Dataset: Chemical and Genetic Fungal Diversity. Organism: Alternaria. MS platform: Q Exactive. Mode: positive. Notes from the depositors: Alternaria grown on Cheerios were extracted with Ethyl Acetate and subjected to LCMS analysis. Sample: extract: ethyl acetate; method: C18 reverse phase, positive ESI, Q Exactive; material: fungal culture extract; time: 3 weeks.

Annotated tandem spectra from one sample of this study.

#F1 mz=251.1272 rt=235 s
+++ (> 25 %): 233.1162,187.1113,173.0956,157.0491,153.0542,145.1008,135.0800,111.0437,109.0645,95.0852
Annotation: The ion is C14H19O4+.
Assigned peaks: 233.1162 = C14H17O3+ (H2O lost); 187.1113 = C13H15O+ (CH2O2 + H2O lost); 173.0956 = C12H13O+ (C2H6O3 lost); 157.0491 = C7H9O4+ (C7H10 lost); 153.0542 = C8H9O3+ (C6H10O lost); 145.1008 = C11H13+; 135.0800 = C9H11O+; 111.0437 = C6H7O2+; 109.0645 = C7H9O+; 95.0852 = C7H11+

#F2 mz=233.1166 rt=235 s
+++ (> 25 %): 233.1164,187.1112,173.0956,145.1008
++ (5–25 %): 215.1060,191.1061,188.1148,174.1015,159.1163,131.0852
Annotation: The ion is C14H17O3+.
Assigned peaks: 233.1164 = C14H17O3+ (precursor); 215.1060 = C14H15O2+ (H2O lost); 191.1061 = C12H15O2+ (C2H2O lost); 187.1112 = C13H15O+ (CH2O2 lost); 173.0956 = C12H13O+ (C2H4O2 lost); 159.1163 = C12H15+ (C2H2O3 lost); 145.1008 = C11H13+ (C3H4O3 lost); 131.0852 = C10H11+

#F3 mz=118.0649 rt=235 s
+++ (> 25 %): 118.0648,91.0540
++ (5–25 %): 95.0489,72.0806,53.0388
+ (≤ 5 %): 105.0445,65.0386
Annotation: The ion is C8H8N+.
Assigned peaks: 118.0648 = C8H8N+ (precursor); 91.0540 = C7H7+ (HCN lost); 65.0386 = C5H5+ (C3H3N lost); 53.0388 = C4H5+ (C4H3N lost)

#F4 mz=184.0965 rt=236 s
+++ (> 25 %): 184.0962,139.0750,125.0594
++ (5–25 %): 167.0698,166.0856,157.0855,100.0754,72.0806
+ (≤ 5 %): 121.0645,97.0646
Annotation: Ion C9H14NO3+, likely [M+H]+ of C9H13NO3; structure open.
Assigned peaks: 184.0962 = C9H14NO3+ (precursor); 167.0698 = C9H11O3+ (NH3 lost); 166.0856 = C9H12NO2+ (H2O lost); 157.0855 = C8H13O3+ (HCN lost); 139.0750 = C8H11O2+ (CH3NO lost); 125.0594 = C7H9O2+ (C2H5NO lost); 121.0645 = C8H9O+ (CH5NO2 lost); 100.0754 = C5H10NO+ (C4H4O2 lost); 97.0646 = C6H9O+ (C3H5NO2 lost); 72.0806 = C4H10N+
Ranked candidates for C9H13NO3 [M+H]+: 3-Aipta, CC(=O)C1=C(O)C(C(C)C)NC1=O, p=0.25; 5-ethyl-3-(1-hydroxyethylidene)piperidine-2,4-dione, CCC1CNC(=O)C(=C(C)O)C1=O, p=0.09; other, p=0.66

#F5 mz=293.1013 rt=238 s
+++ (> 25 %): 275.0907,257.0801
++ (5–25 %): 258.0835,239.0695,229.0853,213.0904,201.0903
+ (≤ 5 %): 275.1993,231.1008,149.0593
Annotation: Tentative: Altenuene (C15H16O6, [M+H]+), C1C(O)C(O)C=C2c3cc(OC)cc(O)c3C(=O)OC12C, or a close isomer. Belongs to Organoheterocyclic compounds / Benzopyrans.
Assigned peaks: 275.0907 = C15H15O5+ (H2O lost); 257.0801 = C15H13O4+ (2 H2O lost); 239.0695 = C15H11O3+ (3 H2O lost); 231.1008 = C14H15O3+ (CH2O3 lost); 229.0853 = C14H13O3+ (CH2O2 + H2O lost); 213.0904 = C14H13O2+ (CH4O4 lost); 201.0903 = C13H13O2+ (C2H4O4 lost)

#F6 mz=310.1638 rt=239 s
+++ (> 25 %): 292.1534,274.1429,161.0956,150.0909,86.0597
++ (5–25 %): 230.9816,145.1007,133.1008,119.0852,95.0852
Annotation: The ion is C16H24NO5+.
Assigned peaks: 292.1534 = C16H22NO4+ (H2O lost); 274.1429 = C16H20NO3+ (2 H2O lost); 161.0956 = C11H13O+; 150.0909 = C9H12NO+; 145.1007 = C11H13+; 133.1008 = C10H13+; 119.0852 = C9H11+; 95.0852 = C7H11+; 86.0597 = C4H8NO+

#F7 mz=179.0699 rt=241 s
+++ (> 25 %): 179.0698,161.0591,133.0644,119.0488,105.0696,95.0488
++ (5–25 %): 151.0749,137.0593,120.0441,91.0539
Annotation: The ion is C10H11O3+.
Assigned peaks: 179.0698 = C10H11O3+ (precursor); 161.0591 = C10H9O2+ (H2O lost); 151.0749 = C9H11O2+ (CO lost); 137.0593 = C8H9O2+ (C2H2O lost); 133.0644 = C9H9O+ (CH2O2 lost); 119.0488 = C8H7O+ (C2H4O2 lost); 105.0696 = C8H9+ (C2H2O3 lost); 95.0488 = C6H7O+ (C4H4O2 lost); 91.0539 = C7H7+ (C3H4O3 lost)

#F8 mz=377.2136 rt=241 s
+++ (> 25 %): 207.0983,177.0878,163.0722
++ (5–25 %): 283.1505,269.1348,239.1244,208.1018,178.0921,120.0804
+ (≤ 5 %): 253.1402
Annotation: [M+H]+ of C14H28N6O6; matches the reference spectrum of COCN(CO)c1nc(N(COC)COC)nc(N(COC)COC)n1. Regioisomers cannot be ruled out by MS2.
Assigned peaks: 283.1505 = C11H19N6O3+ (C3H10O3 lost); 207.0983 = C8H11N6O+; 177.0878 = C7H9N6+; 163.0722 = C6H7N6+

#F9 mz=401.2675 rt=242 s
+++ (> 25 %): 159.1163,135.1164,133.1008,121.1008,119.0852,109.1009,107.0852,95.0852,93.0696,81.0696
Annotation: The ion is C25H37O4+.
Assigned peaks: 159.1163 = C12H15+; 135.1164 = C10H15+; 133.1008 = C10H13+; 119.0852 = C9H11+; 109.1009 = C8H13+; 107.0852 = C8H11+; 95.0852 = C7H11+; 93.0696 = C7H9+; 81.0696 = C6H9+

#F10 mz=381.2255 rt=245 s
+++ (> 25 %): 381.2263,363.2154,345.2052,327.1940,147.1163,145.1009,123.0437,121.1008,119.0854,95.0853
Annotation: The ion is C21H33O6+. Class: Prenol lipids.
Assigned peaks: 381.2263 = C21H33O6+ (precursor); 363.2154 = C21H31O5+ (H2O lost); 345.2052 = C21H29O4+ (2 H2O lost); 327.1940 = C21H27O3+ (3 H2O lost); 147.1163 = C11H15+; 145.1009 = C11H13+; 123.0437 = C7H7O2+; 119.0854 = C9H11+; 95.0853 = C7H11+

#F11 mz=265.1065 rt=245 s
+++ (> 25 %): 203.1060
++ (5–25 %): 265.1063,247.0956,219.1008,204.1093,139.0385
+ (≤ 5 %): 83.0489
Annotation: The ion is C14H17O5+.
Assigned peaks: 265.1063 = C14H17O5+ (precursor); 247.0956 = C14H15O4+ (H2O lost); 219.1008 = C13H15O3+ (CH2O2 lost); 203.1060 = C13H15O2+ (CH2O3 lost); 139.0385 = C7H7O3+; 83.0489 = C5H7O+

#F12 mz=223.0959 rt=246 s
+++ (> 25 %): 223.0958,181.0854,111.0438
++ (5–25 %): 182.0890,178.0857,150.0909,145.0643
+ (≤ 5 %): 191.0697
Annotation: The ion is C12H15O4+.
Assigned peaks: 223.0958 = C12H15O4+ (precursor); 191.0697 = C11H11O3+ (CH4O lost); 181.0854 = C10H13O3+ (C2H2O lost); 145.0643 = C10H9O+ (C2H6O3 lost); 111.0438 = C6H7O2+

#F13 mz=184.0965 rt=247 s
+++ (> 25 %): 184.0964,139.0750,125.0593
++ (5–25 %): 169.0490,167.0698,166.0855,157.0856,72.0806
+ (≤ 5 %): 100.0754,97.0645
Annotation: Ion C9H14NO3+, likely [M+H]+ of C9H13NO3; structure open.
Assigned peaks: 184.0964 = C9H14NO3+ (precursor); 167.0698 = C9H11O3+ (NH3 lost); 166.0855 = C9H12NO2+ (H2O lost); 157.0856 = C8H13O3+ (HCN lost); 139.0750 = C8H11O2+ (CH3NO lost); 125.0593 = C7H9O2+ (C2H5NO lost); 100.0754 = C5H10NO+ (C4H4O2 lost); 97.0645 = C6H9O+ (C3H5NO2 lost); 72.0806 = C4H10N+
Ranked candidates for C9H13NO3 [M+H]+: 3-Aipta, CC(=O)C1=C(O)C(C(C)C)NC1=O, p=0.15; other, p=0.85

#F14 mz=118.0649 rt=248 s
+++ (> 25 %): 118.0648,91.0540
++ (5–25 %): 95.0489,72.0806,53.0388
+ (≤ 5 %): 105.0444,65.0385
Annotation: The ion is C8H8N+.
Assigned peaks: 118.0648 = C8H8N+ (precursor); 91.0540 = C7H7+ (HCN lost); 65.0385 = C5H5+ (C3H3N lost); 53.0388 = C4H5+ (C4H3N lost)

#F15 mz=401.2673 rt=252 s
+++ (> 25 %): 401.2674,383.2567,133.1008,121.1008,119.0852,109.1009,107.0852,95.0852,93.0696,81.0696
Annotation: The ion is C25H37O4+.
Assigned peaks: 401.2674 = C25H37O4+ (precursor); 383.2567 = C25H35O3+ (H2O lost); 133.1008 = C10H13+; 119.0852 = C9H11+; 109.1009 = C8H13+; 107.0852 = C8H11+; 95.0852 = C7H11+; 93.0696 = C7H9+; 81.0696 = C6H9+

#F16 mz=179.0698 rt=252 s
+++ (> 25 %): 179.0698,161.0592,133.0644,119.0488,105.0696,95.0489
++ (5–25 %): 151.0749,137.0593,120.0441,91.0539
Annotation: Ion C10H11O3+, likely [M+H]+ of C10H10O3; structure open.
Assigned peaks: 179.0698 = C10H11O3+ (precursor); 161.0592 = C10H9O2+ (H2O lost); 151.0749 = C9H11O2+ (CO lost); 137.0593 = C8H9O2+ (C2H2O lost); 133.0644 = C9H9O+ (CH2O2 lost); 119.0488 = C8H7O+ (C2H4O2 lost); 105.0696 = C8H9+ (C2H2O3 lost); 95.0489 = C6H7O+ (C4H4O2 lost); 91.0539 = C7H7+ (C3H4O3 lost)

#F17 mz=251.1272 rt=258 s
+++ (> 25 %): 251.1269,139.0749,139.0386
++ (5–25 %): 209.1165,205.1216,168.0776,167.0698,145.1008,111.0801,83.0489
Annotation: Ion C14H19O4+, likely [M+H]+ of C14H18O4; structure open.
Assigned peaks: 251.1269 = C14H19O4+ (precursor); 209.1165 = C12H17O3+ (C2H2O lost); 205.1216 = C13H17O2+ (CH2O2 lost); 168.0776 = C9H12O3+•; 167.0698 = C9H11O3+ (C5H8O lost); 145.1008 = C11H13+; 139.0749 = C8H11O2+; 139.0386 = C7H7O3+; 111.0801 = C7H11O+; 83.0489 = C5H7O+

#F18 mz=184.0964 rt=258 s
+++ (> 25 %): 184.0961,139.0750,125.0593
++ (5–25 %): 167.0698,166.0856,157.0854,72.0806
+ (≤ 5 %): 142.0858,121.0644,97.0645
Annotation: Ion C9H14NO3+, likely [M+H]+ of C9H13NO3; structure open.
Assigned peaks: 184.0961 = C9H14NO3+ (precursor); 167.0698 = C9H11O3+ (NH3 lost); 166.0856 = C9H12NO2+ (H2O lost); 157.0854 = C8H13O3+ (HCN lost); 142.0858 = C7H12NO2+ (C2H2O lost); 139.0750 = C8H11O2+ (CH3NO lost); 125.0593 = C7H9O2+ (C2H5NO lost); 121.0644 = C8H9O+ (CH5NO2 lost); 97.0645 = C6H9O+ (C3H5NO2 lost); 72.0806 = C4H10N+
Ranked candidates for C9H13NO3 [M+H]+: 3-Aipta, CC(=O)C1=C(O)C(C(C)C)NC1=O, p=0.15; other, p=0.85

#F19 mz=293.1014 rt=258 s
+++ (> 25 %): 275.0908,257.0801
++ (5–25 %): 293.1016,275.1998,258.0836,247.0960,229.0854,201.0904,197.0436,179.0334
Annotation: Level 3: C15H16O6 | [M+H]+ | Altenuene or isomer | c1c(OC)cc2c(c1O)C(=O)OC1(C)CC(O)C(O)C=C21.
Assigned peaks: 293.1016 = C15H17O6+ (precursor); 275.0908 = C15H15O5+ (H2O lost); 257.0801 = C15H13O4+ (2 H2O lost); 229.0854 = C14H13O3+ (CH2O2 + H2O lost); 201.0904 = C13H13O2+ (C2H4O4 lost)

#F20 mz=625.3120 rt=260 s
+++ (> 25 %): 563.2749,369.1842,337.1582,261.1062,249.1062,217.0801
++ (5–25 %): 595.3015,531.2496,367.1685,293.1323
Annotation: No confident match or formula.
